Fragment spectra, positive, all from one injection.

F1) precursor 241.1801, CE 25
**abundant** 81.0704 [C6H9+] / 95.0858 [C7H11+] / 102.1285 / 104.0083 / 107.0853 [C8H11+] / 109.1021 [C8H13+] / 120.8599 / 121.1017 [C9H13+] / 135.1185 / 223.1693 [C14H23O2+ (loss of H2O)]
Interpretation: Composition C14H25O3+; not identified further. It comes off at 1262 s.

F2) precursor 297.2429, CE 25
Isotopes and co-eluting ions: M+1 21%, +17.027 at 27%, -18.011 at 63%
**abundant** 95.0861 [C7H11+] / 279.2322 [C18H31O2+ (loss of H2O)]
**less abundant** 79.9572 / 81.0704 [C6H9+] / 121.1016 [C9H13+] / 127.1120 [C8H15O+] / 261.2234 [C18H29O+ (loss of 2 H2O)]
Interpretation: Composition C18H33O3+; not identified further. It comes off at 1277 s.

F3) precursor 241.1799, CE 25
**abundant** 96.9931 / 121.1015 [C9H13+] / 223.1710 [C14H23O2+ (loss of H2O)]
Interpretation: Composition C14H25O3+; not identified further. It comes off at 1288 s.

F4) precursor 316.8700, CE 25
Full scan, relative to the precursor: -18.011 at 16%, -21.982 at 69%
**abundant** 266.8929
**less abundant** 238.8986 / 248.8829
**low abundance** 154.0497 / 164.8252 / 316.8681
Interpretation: Unassigned. It comes off at 1298 s.

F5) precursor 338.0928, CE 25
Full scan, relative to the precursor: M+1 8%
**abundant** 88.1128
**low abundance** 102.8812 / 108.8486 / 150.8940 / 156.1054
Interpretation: No annotation. It comes off at 1307 s.

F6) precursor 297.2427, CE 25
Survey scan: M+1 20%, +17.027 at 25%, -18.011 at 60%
**abundant** 261.2210 / 279.2325 [C18H31O2+ (loss of H2O)]
**less abundant** 85.1020 [C6H13+] / 95.0864 [C7H11+] / 109.1016 [C8H13+] / 135.1174 [C10H15+] / 141.1280 [C9H17O+] / 169.1587 [C11H21O+] / 243.2122 [C18H27+ (loss of 3 H2O)] / 297.2430 [C18H33O3+ precursor]
Interpretation: Composition C18H33O3+; not identified further. It comes off at 1311 s.

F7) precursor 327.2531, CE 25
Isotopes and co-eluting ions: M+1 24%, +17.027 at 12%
**abundant** 89.0604 / 109.1017 [C8H13+] / 127.1121 [C8H15O+] / 327.2534 [C19H35O4+ precursor]
**less abundant** 81.0710 [C6H9+] / 93.9485 / 95.0859 [C7H11+] / 120.0238 / 200.1917 / 314.0051
Interpretation: Composition C19H35O4+; not identified further. It comes off at 1316 s.

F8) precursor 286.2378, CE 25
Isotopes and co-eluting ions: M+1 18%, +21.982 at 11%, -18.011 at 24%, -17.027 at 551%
**abundant** 251.2010 [C16H27O2+ (loss of H2O + NH3)] / 269.2122 [C16H29O3+ (loss of NH3)]
**less abundant** 135.0188
Interpretation: Composition C16H32NO3+; not identified further. It comes off at 1328 s.
Chance of each structure for C16H28O3 [M+NH4]+: 24% 3-oxo-2-pentyl-cyclopentanehexanoic acid, CCCCCC1C(=O)CCC1CCCCCC(=O)O; 3% Pseudopyronine A, CCCCCCC1=C(O)CC(CCCCC)OC1=O; 73% something else

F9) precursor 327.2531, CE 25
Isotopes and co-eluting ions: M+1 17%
**abundant** 89.0605 / 95.0862 [C7H11+] / 127.1125 [C8H15O+] / 225.2217 [C15H29O+] / 327.2539 [C19H35O4+ precursor]
**less abundant** 111.1040 / 189.9052
Interpretation: Ion formula probably C19H35O4+. It comes off at 1331 s.

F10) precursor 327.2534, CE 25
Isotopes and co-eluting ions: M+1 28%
**abundant** 81.0704 [C6H9+] / 89.0604 / 95.0857 [C7H11+] / 109.1016 [C8H13+] / 127.1118 [C8H15O+] / 271.2272 [C16H31O3+ (loss of C3H4O)] / 327.2552 [C19H35O4+ precursor]
Interpretation: Composition C19H35O4+; not identified further. It comes off at 1339 s.

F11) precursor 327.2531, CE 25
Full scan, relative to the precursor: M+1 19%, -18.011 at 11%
**abundant** 83.0861 [C6H11+] / 89.0605 / 95.0862 [C7H11+] / 109.1016 [C8H13+] / 127.1124 [C8H15O+] / 271.2268 / 327.2527 [C19H35O4+ precursor]
Interpretation: Composition C19H35O4+; not identified further. It comes off at 1347 s.

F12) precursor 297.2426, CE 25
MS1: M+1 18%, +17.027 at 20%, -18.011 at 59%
**abundant** 279.2326 [C18H31O2+ (loss of H2O)]
**less abundant** 81.0704 [C6H9+] / 83.0861 [C6H11+] / 95.0861 [C7H11+] / 109.1014 [C8H13+] / 121.1016 [C9H13+] / 155.1431 [C10H19O+] / 243.2097 / 261.2222 [C18H29O+ (loss of 2 H2O)] / 297.2424 [C18H33O3+ precursor]
Interpretation: Composition C18H33O3+; not identified further. It comes off at 1349 s.

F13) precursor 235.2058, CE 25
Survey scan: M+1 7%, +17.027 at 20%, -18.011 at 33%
**abundant** 147.1154 / 217.1961 [C16H25+ (loss of H2O)]
Interpretation: Composition C16H27O+; not identified further. It comes off at 1355 s.

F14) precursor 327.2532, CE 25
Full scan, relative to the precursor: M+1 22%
**abundant** 89.0606 / 95.0862 [C7H11+] / 127.1121 [C8H15O+] / 133.0861 / 327.2549 [C19H35O4+ precursor]
**less abundant** 81.0707 [C6H9+] / 109.1019 [C8H13+] / 128.0776
Interpretation: Composition C19H35O4+; not identified further. It comes off at 1356 s.

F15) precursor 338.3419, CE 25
**abundant** 88.1128 [C5H14N+]
**less abundant** 338.3404 [C22H44NO+ precursor]
**low abundance** 103.1278 / 130.9956 / 212.7979 / 307.3215
Interpretation: Composition C22H44NO+; not identified further. It comes off at 1356 s.
Chance of each structure for C22H43NO [M+H]+: 28% N-pentylheptadec-9-enamide, CCCCCCCC=CCCCCCCCC(=O)NCCCCC; 72% something else

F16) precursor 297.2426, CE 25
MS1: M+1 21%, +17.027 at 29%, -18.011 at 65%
**abundant** 279.2332 [C18H31O2+ (loss of H2O)]
**less abundant** 81.0707 [C6H9+] / 95.0860 [C7H11+] / 107.0861 [C8H11+] / 109.1018 [C8H13+] / 121.1012 [C9H13+] / 135.1172 [C10H15+] / 141.1277 [C9H17O+] / 155.1434 [C10H19O+] / 261.2222 [C18H29O+ (loss of 2 H2O)]
Interpretation: Composition C18H33O3+; not identified further. It comes off at 1357 s.

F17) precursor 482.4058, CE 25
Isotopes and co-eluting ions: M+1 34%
**abundant** 89.0601 / 133.0860 / 283.1758 [C12H27O7+]
**less abundant** 94.0843 / 96.0749 / 104.0573 / 131.8627 / 234.7934
Interpretation: C25H56NO7+; most likely C25H52O7 as [M+NH4]+. No structure assigned. Class: Organooxygen compounds. It comes off at 1369 s.
Chance of each structure for C25H52O7 [M+NH4]+: 30% CCCCCCCCCCCCCOCCOCCOCCOCCOCCOCCO; 4% CCCCCCCCCCCC(C)OCCOCCOCCOCCOCCOCCO (in silico); 3% CC(C)CCCCCCCCCCOCCOCCOCCOCCOCCOCCO; 63% something else

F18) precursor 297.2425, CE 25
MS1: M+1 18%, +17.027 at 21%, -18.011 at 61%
**abundant** 279.2325 [C18H31O2+ (loss of H2O)]
**less abundant** 81.0705 [C6H9+] / 95.0862 [C7H11+] / 109.1020 [C8H13+] / 121.1016 [C9H13+] / 123.1172 [C9H15+] / 135.1170 [C10H15+] / 149.0971 [C10H13O+] / 243.2112 [C18H27+ (loss of 3 H2O)] / 261.2214
Interpretation: Composition C18H33O3+; not identified further. It comes off at 1371 s.

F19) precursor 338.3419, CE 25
**abundant** 88.1125 [C5H14N+]
**less abundant** 83.0862 [C6H11+] / 115.0535 / 338.3402 [C22H44NO+ precursor]
Interpretation: Composition C22H44NO+; not identified further. It comes off at 1373 s.
Chance of each structure: 12% N-pentylheptadec-9-enamide, CCCCCCCC=CCCCCCCCC(=O)NCCCCC as [M+H]+; 3% dimethyl-(3-oxoheptadec-1-en-4-yl)-propylazanium, C=CC(=O)C(CCCCCCCCCCCCC)[N+](C)(C)CCC as [M]+; 85% something else

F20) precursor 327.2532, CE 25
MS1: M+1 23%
**abundant** 95.0861 [C7H11+] / 109.1017 [C8H13+] / 127.1124 [C8H15O+] / 327.2533 [C19H35O4+ precursor]
Interpretation: Composition C19H35O4+; not identified further. It comes off at 1381 s.

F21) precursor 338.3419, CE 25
**abundant** 88.1127 [C5H14N+] / 338.3412 [C22H44NO+ precursor]
**less abundant** 97.1022 [C7H13+] / 146.1067 / 169.9178 / 194.8213
Interpretation: Composition C22H44NO+; not identified further. It comes off at 1381 s.
Chance of each structure for C22H43NO [M+H]+: 27% N-pentylheptadec-9-enamide, CCCCCCCC=CCCCCCCCC(=O)NCCCCC; 3% N,N-dipentyldodec-2-enamide, CCCCCCCCCC=CC(=O)N(CCCCC)CCCCC; 70% something else

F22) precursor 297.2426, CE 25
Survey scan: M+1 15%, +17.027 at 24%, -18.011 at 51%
**abundant** 279.2323 [C18H31O2+ (loss of H2O)]
**less abundant** 81.0705 [C6H9+] / 95.0859 [C7H11+] / 109.1015 [C8H13+] / 121.1015 [C9H13+] / 135.1163 / 141.1275 [C9H17O+] / 155.1427 / 243.2104 / 261.2201
Interpretation: Composition C18H33O3+; not identified further. It comes off at 1385 s.

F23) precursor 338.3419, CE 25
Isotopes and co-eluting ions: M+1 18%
**abundant** 88.1128 [C5H14N+] / 338.3412 [C22H44NO+ precursor]
**less abundant** 83.0864 [C6H11+] / 268.9902
Interpretation: Composition C22H44NO+; not identified further. It comes off at 1389 s.
Chance of each structure: 12% N-pentylheptadec-9-enamide, CCCCCCCC=CCCCCCCCC(=O)NCCCCC as [M+H]+; 3% dimethyl-(3-oxoheptadec-1-en-4-yl)-propylazanium, C=CC(=O)C(CCCCCCCCCCCCC)[N+](C)(C)CCC as [M]+; 85% something else

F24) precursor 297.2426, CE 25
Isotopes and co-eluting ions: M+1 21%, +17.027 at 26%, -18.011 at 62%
**abundant** 95.0859 [C7H11+] / 279.2322 [C18H31O2+ (loss of H2O)]
**less abundant** 109.1018 [C8H13+] / 121.1016 [C9H13+] / 127.1110 / 133.1005 / 135.0805 [C9H11O+] / 169.1589 [C11H21O+] / 261.2230 [C18H29O+ (loss of 2 H2O)] / 297.2429 [C18H33O3+ precursor]
Interpretation: Composition C18H33O3+; not identified further. It comes off at 1394 s.

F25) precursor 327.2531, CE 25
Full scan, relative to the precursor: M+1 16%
**abundant** 83.0863 [C6H11+] / 89.0604 / 109.1018 [C8H13+] / 327.2526 [C19H35O4+ precursor]
**less abundant** 81.0707 [C6H9+] / 97.1013 [C7H13+] / 219.2103 / 225.2215 [C15H29O+] / 226.7520 / 287.0385
Interpretation: Composition C19H35O4+; not identified further. It comes off at 1397 s.

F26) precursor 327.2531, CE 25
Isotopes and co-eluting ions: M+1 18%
**abundant** 81.0704 [C6H9+] / 89.0602 / 95.0859 [C7H11+] / 97.1018 [C7H13+] / 109.1013 [C8H13+] / 127.1116 [C8H15O+] / 133.0856 / 327.2528 [C19H35O4+ precursor]
Interpretation: Composition C19H35O4+; not identified further. It comes off at 1405 s.

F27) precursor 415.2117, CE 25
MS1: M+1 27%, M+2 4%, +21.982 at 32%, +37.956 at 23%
**abundant** 119.0859 [C9H11+]
**low abundance** 172.9227 / 220.9333
Interpretation: Composition C24H31O6+; not identified further. It comes off at 1412 s.
Chance of each structure: 30% Schizandrin, COc1cc2c(c(OC)c1OC)-c1c(cc(OC)c(OC)c1OC)CC(C)(O)C(C)C2 as [M+H-H2O]+; 6% Dimethyldibenzylidene sorbitol, Cc1ccc(C2OC3COC(c4ccc(C)c(C)c4)OC3C(C(O)CO)O2)cc1C as [M+H]+; 4% CCc1ccc(C2OC3COC(c4ccc(CC)cc4)OC3C(C(O)CO)O2)cc1 as [M+H]+; 60% something else

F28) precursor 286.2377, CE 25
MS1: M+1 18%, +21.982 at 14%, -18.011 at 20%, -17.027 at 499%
**abundant** 251.2011 [C16H27O2+ (loss of H2O + NH3)] / 269.2122 [C16H29O3+ (loss of NH3)]
**less abundant** 155.1434 [C10H19O+] / 227.9754
Interpretation: Composition C16H32NO3+; not identified further. It comes off at 1413 s.

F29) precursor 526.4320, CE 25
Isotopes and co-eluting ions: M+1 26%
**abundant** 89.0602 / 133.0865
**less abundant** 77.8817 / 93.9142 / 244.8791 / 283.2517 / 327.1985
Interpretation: Composition C27H60NO8+; not identified further. Class: Organooxygen compounds. It comes off at 1413 s.

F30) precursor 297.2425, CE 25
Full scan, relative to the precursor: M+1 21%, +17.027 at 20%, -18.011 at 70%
**abundant** 279.2326 [C18H31O2+ (loss of H2O)]
**less abundant** 79.0547 [C6H7+] / 81.0706 [C6H9+] / 85.1016 [C6H13+] / 95.0859 [C7H11+] / 109.1017 [C8H13+] / 133.1011 [C10H13+] / 135.1174 [C10H15+] / 169.1583 / 261.2213
Interpretation: Composition C18H33O3+; not identified further. It comes off at 1419 s.

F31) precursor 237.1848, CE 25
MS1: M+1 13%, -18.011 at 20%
**abundant** 81.0706 [C6H9+] / 237.1852 [C15H25O2+ precursor]
**less abundant** 111.0802 [C7H11O+] / 137.0956 / 192.7744
Interpretation: Composition C15H25O2+; not identified further. It comes off at 1423 s.
Chance of each structure for C15H24O2 [M+H]+: 30% Davanone D, C=CC1(C)CCC(C(C)C(=O)CC=C(C)C)O1; 9% C=CC1(C)CCC(C(C)C(=O)C(C)(C)C=C)O1; 61% something else

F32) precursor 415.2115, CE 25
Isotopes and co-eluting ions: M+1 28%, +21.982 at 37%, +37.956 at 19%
**abundant** 119.0858 [C9H11+]
Interpretation: Composition C24H31O6+; not identified further. It comes off at 1437 s.
Chance of each structure: 30% Schizandrin, COc1cc2c(c(OC)c1OC)-c1c(cc(OC)c(OC)c1OC)CC(C)(O)C(C)C2 as [M+H-H2O]+; 7% Dimethyldibenzylidene sorbitol, Cc1ccc(C2OC3COC(c4ccc(C)c(C)c4)OC3C(C(O)CO)O2)cc1C as [M+H]+; 4% CCc1ccc(C2OC3COC(c4ccc(CC)cc4)OC3C(C(O)CO)O2)cc1 as [M+H]+; 59% something else

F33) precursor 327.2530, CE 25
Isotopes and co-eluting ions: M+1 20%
**abundant** 81.0706 [C6H9+] / 89.0603 / 109.1017 [C8H13+] / 127.1122 [C8H15O+] / 133.0864 / 169.2113 / 327.2531 [C19H35O4+ precursor]
**less abundant** 132.9583 / 141.1252 / 271.2249
Interpretation: Composition C19H35O4+; not identified further. It comes off at 1439 s.

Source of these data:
Source: Homo sapiens
MS platform: Thermo Q Exactive Orbitrap
Sample: blank or medium control
Genotype: control shRNA (shNC)
Method: positive ion mode
Material: renal cancer cells
Strain: RCC4
Medium: DMEM with 10% fetal bovine serum
Extract: methanol-chloroform lipid extraction
Data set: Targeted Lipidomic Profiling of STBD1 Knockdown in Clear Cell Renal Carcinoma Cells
